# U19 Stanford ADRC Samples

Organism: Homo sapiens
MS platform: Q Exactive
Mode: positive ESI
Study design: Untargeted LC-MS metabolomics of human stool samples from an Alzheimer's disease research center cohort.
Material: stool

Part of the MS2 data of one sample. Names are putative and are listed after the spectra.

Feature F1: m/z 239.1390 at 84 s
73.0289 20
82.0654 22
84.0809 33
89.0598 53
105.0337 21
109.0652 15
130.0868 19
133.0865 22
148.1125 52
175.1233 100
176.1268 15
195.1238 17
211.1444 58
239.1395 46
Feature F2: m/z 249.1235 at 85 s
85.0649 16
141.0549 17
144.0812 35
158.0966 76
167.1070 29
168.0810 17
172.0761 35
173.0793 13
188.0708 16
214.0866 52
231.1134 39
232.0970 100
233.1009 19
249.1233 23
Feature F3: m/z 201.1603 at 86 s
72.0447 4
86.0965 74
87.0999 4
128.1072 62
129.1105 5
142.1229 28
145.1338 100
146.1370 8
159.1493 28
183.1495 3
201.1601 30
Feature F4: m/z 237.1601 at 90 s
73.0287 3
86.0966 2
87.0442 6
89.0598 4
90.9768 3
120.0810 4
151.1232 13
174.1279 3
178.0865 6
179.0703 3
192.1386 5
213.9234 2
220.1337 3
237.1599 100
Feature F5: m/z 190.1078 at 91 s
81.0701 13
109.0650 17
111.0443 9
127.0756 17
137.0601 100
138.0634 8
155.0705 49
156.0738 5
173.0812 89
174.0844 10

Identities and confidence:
F1 (239.1390): Ion formula C12H19N2O3+; adduct and structure open.
Assigned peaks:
- 73.0289 C3H5O2+
- 82.0654 C5H8N+
- 84.0809 C5H10N+
- 105.0337 C7H5O+
- 109.0652 C7H9O+
- 130.0868 C6H12NO2+
- 148.1125 C10H14N+ (loss of C2H5NO3)
- 175.1233 C11H15N2+ (loss of CH2O2 + H2O)
- 211.1444 C11H19N2O2+ (loss of CO)
- 239.1395 C12H19N2O3+ precursor
F2 (249.1235): Likely formula C13H16N2O3 ([M+H]+, ion C13H17N2O3+).
Assigned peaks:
- 85.0649 C5H9O+
- 141.0549 C7H9O3+
- 144.0812 C10H10N+
- 158.0966 C11H12N+ (loss of C2H5NO3)
- 167.1070 C10H15O2+ (loss of C3H2N2O)
- 168.0810 C12H10N+ (loss of CH7NO3)
- 172.0761 C11H10NO+ (loss of C2H7NO2)
- 188.0708 C11H10NO2+ (loss of C2H7NO)
- 214.0866 C13H12NO2+ (loss of H2O + NH3)
- 231.1134 C13H15N2O2+ (loss of H2O)
- 232.0970 C13H14NO3+ (loss of NH3)
- 249.1233 C13H17N2O3+ precursor
Chance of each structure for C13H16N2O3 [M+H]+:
- 2-amino-3-[2-(2-hydroxyethyl)-1H-indol-3-yl]propanoic acid, NC(Cc1c(CCO)[nH]c2ccccc12)C(=O)O, p=19%
- NC(CC12OCCC1Nc1ccccc12)C(=O)O, p=3%
- NC(CC12CCOC1Nc1ccccc12)C(=O)O, p=3%
- none of these, p=75%
F3 (201.1603): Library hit: CCC(=O)NCCCCCNC(C)=O; C10H20N2O2; [M+H]+. Regioisomers cannot be ruled out by MS2.
Assigned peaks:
- 72.0447 C3H6NO+
- 86.0965 C5H12N+
- 128.1072 C7H14NO+ (loss of C3H7NO)
- 142.1229 C8H16NO+ (loss of C2H5NO)
- 145.1338 C7H17N2O+ (loss of C3H4O)
- 159.1493 C8H19N2O+ (loss of C2H2O)
- 183.1495 C10H19N2O+ (loss of H2O)
- 201.1601 C10H21N2O2+ precursor
F4 (237.1601): Ion formula probably C13H21N2O2+.
Assigned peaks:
- 73.0287 C3H5O2+
- 86.0966 C5H12N+
- 87.0442 C4H7O2+
- 120.0810 C8H10N+
- 151.1232 C9H15N2+ (loss of C4H6O2)
- 174.1279 C12H16N+ (loss of CH5NO2)
- 178.0865 C10H12NO2+ (loss of C3H9N)
- 192.1386 C12H18NO+ (loss of CH3NO)
- 220.1337 C13H18NO2+ (loss of NH3)
- 237.1599 C13H21N2O2+ precursor
F5 (190.1078): Ion formula C8H16NO4+; adduct and structure open.
Assigned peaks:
- 81.0701 C6H9+
- 109.0650 C7H9O+ (loss of CH7NO3)
- 111.0443 C6H7O2+ (loss of C2H9NO2)
- 127.0756 C7H11O2+ (loss of CH5NO2)
- 137.0601 C8H9O2+ (loss of 2 H2O + NH3)
- 155.0705 C8H11O3+ (loss of H2O + NH3)
- 173.0812 C8H13O4+ (loss of NH3)
